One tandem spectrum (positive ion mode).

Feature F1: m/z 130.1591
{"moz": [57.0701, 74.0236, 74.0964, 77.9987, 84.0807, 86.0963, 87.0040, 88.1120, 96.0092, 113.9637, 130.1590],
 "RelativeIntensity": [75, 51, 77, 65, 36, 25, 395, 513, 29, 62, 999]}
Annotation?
The ion is C8H20N+. Class: Organonitrogen compounds. (p = 1.00). Eluted at 492 s.
Peaks:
57.0701 C4H9+
74.0964 C4H12N+
86.0963 C5H12N+
88.1120 C5H14N+
130.1590 C8H20N+ (precursor)

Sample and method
Organism: Mus musculus
Acquired on: Q Exactive
Study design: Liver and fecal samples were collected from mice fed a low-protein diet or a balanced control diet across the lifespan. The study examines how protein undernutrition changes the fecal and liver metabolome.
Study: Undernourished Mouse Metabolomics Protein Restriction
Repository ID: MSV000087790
